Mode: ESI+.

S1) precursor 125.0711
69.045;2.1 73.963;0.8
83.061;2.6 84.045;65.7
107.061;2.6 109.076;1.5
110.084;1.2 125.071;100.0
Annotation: Ion formula C6H9N2O+; adduct and structure open. (p = 1.00). Observed at 101 s. Collision energy 57.
Annotated peaks: 125.071 = C6H9N2O+ (precursor); 84.045 = C4H6NO+ loss of C2H3N

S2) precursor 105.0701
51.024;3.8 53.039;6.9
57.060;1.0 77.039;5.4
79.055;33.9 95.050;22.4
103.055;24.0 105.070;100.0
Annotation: Ion formula C8H9+; adduct and structure open. (p = 1.00). Observed at 101 s. Collision energy 57.
Annotated peaks: 105.070 = C8H9+ (precursor); 79.055 = C6H7+ loss of C2H2; 77.039 = C6H5+ loss of C2H4; 53.039 = C4H5+ loss of C4H4; 51.024 = C4H3+ loss of C4H6

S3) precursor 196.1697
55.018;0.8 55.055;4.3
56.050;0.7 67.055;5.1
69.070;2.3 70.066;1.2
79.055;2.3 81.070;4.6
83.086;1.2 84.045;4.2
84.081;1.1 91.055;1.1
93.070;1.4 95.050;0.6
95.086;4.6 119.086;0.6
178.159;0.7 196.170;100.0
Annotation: Ion formula C12H22NO+; adduct and structure open. (p = 1.00). Observed at 102 s. Collision energy 57.
Annotated peaks: 196.170 = C12H22NO+ (precursor); 178.159 = C12H20N+ loss of H2O; 119.086 = C9H11+ loss of C3H11NO; 95.086 = C7H11+; 95.050 = C6H7O+; 93.070 = C7H9+; 91.055 = C7H7+; 84.081 = C5H10N+; 84.045 = C4H6NO+; 83.086 = C6H11+; 81.070 = C6H9+; 79.055 = C6H7+; 70.066 = C4H8N+; 69.070 = C5H9+; 67.055 = C5H7+; 56.050 = C3H6N+; 55.055 = C4H7+; 55.018 = C3H3O+

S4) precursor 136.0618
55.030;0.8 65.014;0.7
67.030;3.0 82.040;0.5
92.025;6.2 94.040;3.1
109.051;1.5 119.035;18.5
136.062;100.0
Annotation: Ion formula C5H6N5+; adduct and structure open. Class: Imidazopyrimidines. (p = 1.00). Observed at 102 s. Collision energy 57.
Annotated peaks: 136.062 = C5H6N5+ (precursor); 119.035 = C5H3N4+ loss of NH3; 109.051 = C4H5N4+ loss of HCN; 94.040 = C4H4N3+ loss of CH2N2; 92.025 = C4H2N3+ loss of CH4N2; 67.030 = C3H3N2+ loss of C2H3N3; 55.030 = C2H3N2+ loss of C3H3N3

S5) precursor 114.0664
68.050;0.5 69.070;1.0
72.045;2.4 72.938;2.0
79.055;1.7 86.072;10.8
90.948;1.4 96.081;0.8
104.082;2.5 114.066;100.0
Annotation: Ion formula C4H8N3O+; adduct and structure open. Class: Carboxylic acids and derivatives. May be an in-source fragment. (p = 0.99). Observed at 102 s. Collision energy 57.
Annotated peaks: 114.066 = C4H8N3O+ (precursor); 86.072 = C3H8N3+ loss of CO; 72.045 = C3H6NO+ loss of CH2N2

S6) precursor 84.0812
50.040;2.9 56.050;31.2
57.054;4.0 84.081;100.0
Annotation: Ion formula C5H10N+; adduct and structure open. (p = 0.92). Observed at 103 s. Collision energy 57.
Annotated peaks: 84.081 = C5H10N+ (precursor); 56.050 = C3H6N+ loss of C2H4
Candidates for C5H9N [M+H]+, with the chance of each: 2-Methylbutyronitrile, CCC(C)C#N 11%; N-ethylcyclopropen-1-amine, CCNC1=CC1 3%; other 86%

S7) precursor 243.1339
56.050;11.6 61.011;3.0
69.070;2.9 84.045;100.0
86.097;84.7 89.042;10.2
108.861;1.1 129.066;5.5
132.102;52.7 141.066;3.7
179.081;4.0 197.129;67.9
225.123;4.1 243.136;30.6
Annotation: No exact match. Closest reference: Pyroglutamylvaline, CC(C)C(NC(=O)C1CCC(=O)N1)C(=O)O ([M+H]+ 229.1183), shifted by +14.0157 (+CH2). Likely C11H18N2O4, observed as [M+H]+. Reads as one more CH2 (methylated form or homolog). The scaffold is a hypothesis. Observed at 103 s. Collision energy 57.
Annotated peaks: 243.136 = C11H19N2O4+ (precursor); 225.123 = C11H17N2O3+ loss of H2O; 197.129 = C10H17N2O2+ loss of CH2O2; 132.102 = C6H14NO2+; 129.066 = C5H9N2O2+; 86.097 = C5H12N+; 84.045 = C4H6NO+; 69.070 = C5H9+; 56.050 = C3H6N+

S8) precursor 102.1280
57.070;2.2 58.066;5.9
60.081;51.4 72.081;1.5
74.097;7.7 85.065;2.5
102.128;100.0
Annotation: Ion formula C6H16N+; adduct and structure open. Class: Organonitrogen compounds. (p = 1.00). Observed at 104 s. Collision energy 57.
Annotated peaks: 102.128 = C6H16N+ (precursor); 74.097 = C4H12N+ loss of C2H4; 60.081 = C3H10N+ loss of C3H6; 58.066 = C3H8N+ loss of C3H8; 57.070 = C4H9+ loss of C2H7N

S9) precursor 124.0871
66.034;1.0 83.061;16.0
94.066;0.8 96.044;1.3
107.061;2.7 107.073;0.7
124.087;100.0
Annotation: Ion formula C6H10N3+; adduct and structure open. Class: Diazines. (p = 1.00). Observed at 105 s. Collision energy 57.
Annotated peaks: 124.087 = C6H10N3+ (precursor); 107.061 = C6H7N2+ loss of NH3; 83.061 = C4H7N2+ loss of C2H3N; 66.034 = C4H4N+ loss of C2H6N2

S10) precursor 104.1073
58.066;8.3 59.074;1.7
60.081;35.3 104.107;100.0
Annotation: Choline, C[N+](C)(C)CCO; C5H14NO, [M]+. No standard was run. Class: Organonitrogen compounds. (p = 0.93). Observed at 106 s. Collision energy 57.
Annotated peaks: 104.107 = C5H14NO+ (precursor); 60.081 = C3H10N+ protonated trimethylamine; 58.066 = C3H8N+ dimethyliminium
Candidates for C5H14NO [M]+, with the chance of each: Choline, C[N+](C)(C)CCO 93%; other 7%

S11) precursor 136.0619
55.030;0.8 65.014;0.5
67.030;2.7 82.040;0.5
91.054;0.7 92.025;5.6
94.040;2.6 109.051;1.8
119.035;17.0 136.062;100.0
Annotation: Ion formula C5H6N5+; adduct and structure open. Class: Imidazopyrimidines. May be an in-source fragment. (p = 1.00). Observed at 106 s. Collision energy 57.
Annotated peaks: 136.062 = C5H6N5+ (precursor); 119.035 = C5H3N4+ loss of NH3; 109.051 = C4H5N4+ loss of HCN; 94.040 = C4H4N3+ loss of CH2N2; 92.025 = C4H2N3+ loss of CH4N2; 67.030 = C3H3N2+ loss of C2H3N3; 55.030 = C2H3N2+ loss of C3H3N3

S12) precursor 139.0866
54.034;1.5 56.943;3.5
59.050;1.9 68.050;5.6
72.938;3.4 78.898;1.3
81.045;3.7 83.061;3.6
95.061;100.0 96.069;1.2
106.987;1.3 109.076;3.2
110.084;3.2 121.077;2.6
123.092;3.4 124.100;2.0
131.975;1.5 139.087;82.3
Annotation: Ion formula C7H11N2O+; adduct and structure open. (p = 1.00). Observed at 107 s. Collision energy 57.
Annotated peaks: 139.087 = C7H11N2O+ (precursor); 95.061 = C5H7N2+ loss of C2H4O; 68.050 = C4H6N+ loss of C3H5NO

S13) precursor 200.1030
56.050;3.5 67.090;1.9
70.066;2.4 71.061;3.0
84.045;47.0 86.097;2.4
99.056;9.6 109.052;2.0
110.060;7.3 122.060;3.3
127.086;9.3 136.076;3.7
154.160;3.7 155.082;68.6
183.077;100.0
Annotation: Ion formula C8H14N3O3+; adduct and structure open. Class: Carboxylic acids and derivatives. (p = 0.99). Observed at 107 s. Collision energy 57.
Annotated peaks: 183.077 = C8H11N2O3+ loss of NH3; 155.082 = C7H11N2O2+ loss of CH3NO; 127.086 = C6H11N2O+ loss of C2H3NO2; 110.060 = C6H8NO+ loss of C2H6N2O2; 99.056 = C4H7N2O+; 84.045 = C4H6NO+
Candidates for C8H13N3O3 [M+H]+, with the chance of each: 3-[(2S,5S)-5-methyl-3,6-dioxopiperazin-2-yl]propanamide, CC1NC(=O)C(CCC(N)=O)NC1=O 27%; other 73%

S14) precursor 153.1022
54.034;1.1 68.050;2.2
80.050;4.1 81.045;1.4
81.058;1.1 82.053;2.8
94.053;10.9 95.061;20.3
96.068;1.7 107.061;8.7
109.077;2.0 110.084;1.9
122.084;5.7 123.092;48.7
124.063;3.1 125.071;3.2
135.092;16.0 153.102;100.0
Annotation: Likely formula C8H12N2O ([M+H]+, ion C8H13N2O+). (p = 0.71). Observed at 108 s. Collision energy 57.
Annotated peaks: 153.102 = C8H13N2O+ (precursor); 135.092 = C8H11N2+ loss of H2O; 125.071 = C6H9N2O+ loss of C2H4; 123.092 = C7H11N2+ loss of CH2O; 122.084 = C7H10N2+•; 109.077 = C6H9N2+ loss of C2H4O; 107.061 = C6H7N2+ loss of C2H6O; 95.061 = C5H7N2+ loss of C3H6O; 94.053 = C5H6N2+•; 80.050 = C5H6N+ loss of C3H7NO; 68.050 = C4H6N+ loss of C4H7NO

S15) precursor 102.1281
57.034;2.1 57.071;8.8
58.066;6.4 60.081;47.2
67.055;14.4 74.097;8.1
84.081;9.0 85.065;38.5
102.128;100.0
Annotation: Ion formula C6H16N+; adduct and structure open. Class: Organonitrogen compounds. (p = 0.99). Observed at 108 s. Collision energy 57.
Annotated peaks: 102.128 = C6H16N+ (precursor); 74.097 = C4H12N+ loss of C2H4; 60.081 = C3H10N+ loss of C3H6; 58.066 = C3H8N+ loss of C3H8; 57.071 = C4H9+ loss of C2H7N

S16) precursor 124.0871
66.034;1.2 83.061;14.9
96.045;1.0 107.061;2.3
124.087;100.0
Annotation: Ion formula C6H10N3+; adduct and structure open. (p = 0.99). Observed at 109 s. Collision energy 57.
Annotated peaks: 124.087 = C6H10N3+ (precursor); 107.061 = C6H7N2+ loss of NH3; 83.061 = C4H7N2+ loss of C2H3N; 66.034 = C4H4N+ loss of C2H6N2

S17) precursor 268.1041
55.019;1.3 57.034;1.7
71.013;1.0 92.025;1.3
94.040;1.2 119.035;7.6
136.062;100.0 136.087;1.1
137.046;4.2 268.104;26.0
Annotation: C10H13N5O4, seen as [M+H]+. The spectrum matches Adenosine, Nc1ncnc2c1ncn2C1OC(CO)C(O)C1O (MSI level 2). Compound class: Nucleosides, nucleotides, and analogues > Purine nucleosides. Observed at 110 s. Collision energy 57.
Annotated peaks: 268.104 = C10H14N5O4+ (precursor); 137.046 = C5H5N4O+; 136.062 = C5H6N5+ protonated adenine; 119.035 = C5H3N4+; 94.040 = C4H4N3+; 92.025 = C4H2N3+; 71.013 = C3H3O2+; 57.034 = C3H5O+; 55.019 = C3H3O+

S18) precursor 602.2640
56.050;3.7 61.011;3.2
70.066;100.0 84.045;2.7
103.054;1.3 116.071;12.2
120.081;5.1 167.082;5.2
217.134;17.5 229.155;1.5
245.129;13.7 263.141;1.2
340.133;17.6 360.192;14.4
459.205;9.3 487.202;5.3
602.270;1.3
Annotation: Likely formula C29H39N5O7S ([M+H]+, ion C29H40N5O7S+). Class: Polypeptides. (p = 0.98). Observed at 110 s. Collision energy 57.
Annotated peaks: 602.270 = C29H40N5O7S+ (precursor); 487.202 = C24H31N4O5S+; 340.133 = C15H22N3O4S+; 245.129 = C14H17N2O2+; 217.134 = C13H17N2O+; 167.082 = C8H11N2O2+; 120.081 = C8H10N+; 116.071 = C5H10NO2+; 70.066 = C4H8N+
Candidates for C29H39N5O7S [M+H]+, with the chance of each: CSCCC(NC(=O)C1CCC(=O)N1)C(=O)N1CCCC1C(=O)NC(Cc1ccccc1)C(=O)N1CCCC1C(=O)O (in silico) 21%; other 79%

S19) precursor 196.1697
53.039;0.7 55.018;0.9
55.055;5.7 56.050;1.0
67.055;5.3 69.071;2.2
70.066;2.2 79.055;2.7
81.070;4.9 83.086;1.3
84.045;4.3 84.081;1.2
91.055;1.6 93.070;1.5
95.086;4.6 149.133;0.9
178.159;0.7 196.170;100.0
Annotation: Likely formula C12H21NO ([M+H]+, ion C12H22NO+). (p = 0.74). Observed at 110 s. Collision energy 57.
Annotated peaks: 196.170 = C12H22NO+ (precursor); 178.159 = C12H20N+ loss of H2O; 149.133 = C11H17+ loss of CH5NO; 95.086 = C7H11+; 93.070 = C7H9+; 91.055 = C7H7+; 84.081 = C5H10N+; 84.045 = C4H6NO+; 83.086 = C6H11+; 81.070 = C6H9+; 79.055 = C6H7+; 70.066 = C4H8N+; 69.071 = C5H9+; 67.055 = C5H7+; 56.050 = C3H6N+; 55.055 = C4H7+; 55.018 = C3H3O+; 53.039 = C4H5+
Candidates for C12H21NO [M+H]+, with the chance of each: 5-[(E)-oct-1-enyl]pyrrolidin-2-one, CCCCCCC=CC1CCC(=O)N1 16%; other 84%

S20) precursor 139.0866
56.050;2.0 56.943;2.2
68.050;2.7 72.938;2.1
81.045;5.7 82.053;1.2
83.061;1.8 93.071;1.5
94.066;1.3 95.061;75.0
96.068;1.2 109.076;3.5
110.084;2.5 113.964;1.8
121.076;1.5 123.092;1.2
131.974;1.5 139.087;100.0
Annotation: Ion formula C7H11N2O+; adduct and structure open. (p = 1.00). Observed at 111 s. Collision energy 57.
Annotated peaks: 139.087 = C7H11N2O+ (precursor); 109.076 = C6H9N2+ loss of CH2O; 95.061 = C5H7N2+ loss of C2H4O; 81.045 = C4H5N2+ loss of C3H6O

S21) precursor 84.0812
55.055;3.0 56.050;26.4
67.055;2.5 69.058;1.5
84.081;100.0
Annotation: Ion formula C5H10N+; adduct and structure open. (p = 1.00). Observed at 111 s. Collision energy 57.
Annotated peaks: 84.081 = C5H10N+ (precursor); 67.055 = C5H7+ loss of NH3; 56.050 = C3H6N+ loss of C2H4; 55.055 = C4H7+ loss of CH3N
Candidates, with the chance of each: Prolinol, OCC1CCCN1 as [M+H-H2O]+ 14%; piperidin-3-ol, OC1CCCNC1 as [M+H-H2O]+ 10%; Tetrahydropyridine, C1=CNCCC1 as [M+H]+ 5%; other 71%

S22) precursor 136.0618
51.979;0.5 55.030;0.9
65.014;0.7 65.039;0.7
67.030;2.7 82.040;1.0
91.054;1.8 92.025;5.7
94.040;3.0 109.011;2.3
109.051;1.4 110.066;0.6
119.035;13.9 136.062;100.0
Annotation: Ion formula C5H6N5+; adduct and structure open. Class: Imidazopyrimidines. May be an in-source fragment. (p = 1.00). Observed at 112 s. Collision energy 57.
Annotated peaks: 136.062 = C5H6N5+ (precursor); 119.035 = C5H3N4+ loss of NH3; 109.051 = C4H5N4+ loss of HCN; 94.040 = C4H4N3+ loss of CH2N2; 92.025 = C4H2N3+ loss of CH4N2; 82.040 = C3H4N3+ loss of C2H2N2; 67.030 = C3H3N2+ loss of C2H3N3; 65.014 = C3HN2+ loss of C2H5N3; 55.030 = C2H3N2+ loss of C3H3N3

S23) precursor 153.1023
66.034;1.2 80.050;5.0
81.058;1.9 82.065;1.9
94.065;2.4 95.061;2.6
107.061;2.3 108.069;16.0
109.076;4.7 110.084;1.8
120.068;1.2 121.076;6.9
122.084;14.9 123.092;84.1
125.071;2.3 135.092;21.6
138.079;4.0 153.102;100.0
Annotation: Likely formula C8H12N2O ([M+H]+, ion C8H13N2O+). Class: Diazines. (p = 0.93). Observed at 112 s. Collision energy 57.
Annotated peaks: 153.102 = C8H13N2O+ (precursor); 135.092 = C8H11N2+ loss of H2O; 123.092 = C7H11N2+ loss of CH2O; 122.084 = C7H10N2+•; 121.076 = C7H9N2+ loss of CH4O; 109.076 = C6H9N2+ loss of C2H4O; 108.069 = C6H8N2+•; 80.050 = C5H6N+ loss of C3H7NO
Candidates for C8H12N2O [M+H]+, with the chance of each: 2-(3,6-dimethylpyrazin-2-yl)ethanol, Cc1cnc(C)c(CCO)n1 14%; CCc1cncc(CCO)n1 (in silico) 4%; Cc1cnc(CCO)c(C)n1 (in silico) 3%; CCc1cnc(CCO)cn1 (in silico) 3%; other 76%

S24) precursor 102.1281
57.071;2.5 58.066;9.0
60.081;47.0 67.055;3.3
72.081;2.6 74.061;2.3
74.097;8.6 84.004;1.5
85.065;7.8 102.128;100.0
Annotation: Ion formula C6H16N+; adduct and structure open. Class: Organonitrogen compounds. (p = 1.00). Observed at 112 s. Collision energy 57.
Annotated peaks: 102.128 = C6H16N+ (precursor); 74.097 = C4H12N+ loss of C2H4; 72.081 = C4H10N+ loss of C2H6; 60.081 = C3H10N+ loss of C3H6; 58.066 = C3H8N+ loss of C3H8; 57.071 = C4H9+ loss of C2H7N

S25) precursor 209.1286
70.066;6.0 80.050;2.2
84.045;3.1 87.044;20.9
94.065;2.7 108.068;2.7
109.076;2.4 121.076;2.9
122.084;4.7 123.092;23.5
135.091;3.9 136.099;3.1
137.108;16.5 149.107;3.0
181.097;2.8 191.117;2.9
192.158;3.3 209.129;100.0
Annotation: Ion formula C11H17N2O2+; adduct and structure open. (p = 1.00). Observed at 112 s. Collision energy 57.
Annotated peaks: 209.129 = C11H17N2O2+ (precursor); 181.097 = C9H13N2O2+ loss of C2H4; 149.107 = C9H13N2+ loss of C2H4O2; 137.108 = C8H13N2+ loss of C3H4O2; 136.099 = C8H12N2+•; 135.091 = C8H11N2+ loss of C3H6O2; 123.092 = C7H11N2+ loss of C4H6O2; 122.084 = C7H10N2+•; 121.076 = C7H9N2+ loss of C4H8O2; 109.076 = C6H9N2+; 108.068 = C6H8N2+•; 94.065 = C6H8N+; 87.044 = C4H7O2+; 84.045 = C4H6NO+; 80.050 = C5H6N+; 70.066 = C4H8N+

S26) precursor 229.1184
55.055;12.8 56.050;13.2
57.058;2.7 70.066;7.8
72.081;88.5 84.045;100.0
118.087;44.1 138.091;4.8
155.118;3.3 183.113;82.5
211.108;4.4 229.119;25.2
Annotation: Ion formula C10H17N2O4+; adduct and structure open. Class: Carboxylic acids and derivatives. (p = 1.00). Observed at 113 s. Collision energy 57.
Annotated peaks: 229.119 = C10H17N2O4+ (precursor); 211.108 = C10H15N2O3+ loss of H2O; 183.113 = C9H15N2O2+ loss of CH2O2; 138.091 = C8H12NO+ loss of C2H5NO3; 118.087 = C5H12NO2+; 84.045 = C4H6NO+; 72.081 = C4H10N+; 70.066 = C4H8N+; 56.050 = C3H6N+; 55.055 = C4H7+

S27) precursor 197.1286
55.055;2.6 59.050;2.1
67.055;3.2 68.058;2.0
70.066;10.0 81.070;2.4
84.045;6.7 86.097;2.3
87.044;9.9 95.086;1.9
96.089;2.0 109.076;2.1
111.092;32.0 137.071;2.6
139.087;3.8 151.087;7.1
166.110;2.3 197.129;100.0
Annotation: Ion formula C10H17N2O2+; adduct and structure open. (p = 0.98). Observed at 113 s. Collision energy 57.
Annotated peaks: 197.129 = C10H17N2O2+ (precursor); 151.087 = C8H11N2O+ loss of C2H6O; 139.087 = C7H11N2O+ loss of C3H6O; 137.071 = C7H9N2O+ loss of C3H8O; 111.092 = C6H11N2+ loss of C4H6O2; 109.076 = C6H9N2+ loss of C4H8O2; 95.086 = C7H11+; 87.044 = C4H7O2+; 86.097 = C5H12N+; 84.045 = C4H6NO+; 81.070 = C6H9+; 70.066 = C4H8N+; 67.055 = C5H7+; 59.050 = C3H7O+; 55.055 = C4H7+

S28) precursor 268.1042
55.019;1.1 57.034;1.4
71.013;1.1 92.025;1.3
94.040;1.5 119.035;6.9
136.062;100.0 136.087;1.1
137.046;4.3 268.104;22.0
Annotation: Level 2: Adenosine | C10H13N5O4 | [M+H]+ | Nc1ncnc2c1ncn2C1OC(CO)C(O)C1O. Compound class: Nucleosides, nucleotides, and analogues / Purine nucleosides. Observed at 114 s. Collision energy 57.
Annotated peaks: 268.104 = C10H14N5O4+ (precursor); 137.046 = C5H5N4O+; 136.062 = C5H6N5+ protonated adenine; 119.035 = C5H3N4+; 94.040 = C4H4N3+; 92.025 = C4H2N3+; 71.013 = C3H3O2+; 57.034 = C3H5O+; 55.019 = C3H3O+

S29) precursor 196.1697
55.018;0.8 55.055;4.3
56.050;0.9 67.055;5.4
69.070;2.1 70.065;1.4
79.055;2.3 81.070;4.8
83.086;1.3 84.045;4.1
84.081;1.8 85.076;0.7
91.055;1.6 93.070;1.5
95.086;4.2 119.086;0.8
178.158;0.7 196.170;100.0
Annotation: Likely formula C12H21NO ([M+H]+, ion C12H22NO+). (p = 0.74). Observed at 115 s. Collision energy 57.
Annotated peaks: 196.170 = C12H22NO+ (precursor); 119.086 = C9H11+ loss of C3H11NO; 95.086 = C7H11+; 93.070 = C7H9+; 91.055 = C7H7+; 84.081 = C5H10N+; 84.045 = C4H6NO+; 83.086 = C6H11+; 81.070 = C6H9+; 79.055 = C6H7+; 70.065 = C4H8N+; 69.070 = C5H9+; 67.055 = C5H7+; 56.050 = C3H6N+; 55.055 = C4H7+; 55.018 = C3H3O+
Candidates for C12H21NO [M+H]+, with the chance of each: 5-[(E)-oct-1-enyl]pyrrolidin-2-one, CCCCCCC=CC1CCC(=O)N1 16%; other 84%

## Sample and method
MS platform: Thermo Q Exactive HF hybrid Orbitrap
This injection: treatment: vehicle (DMSO); medium: Brain Heart Infusion; run type: medium control; material: bacterial growth medium; dose: 20 µM; factor: DMSO5
Title: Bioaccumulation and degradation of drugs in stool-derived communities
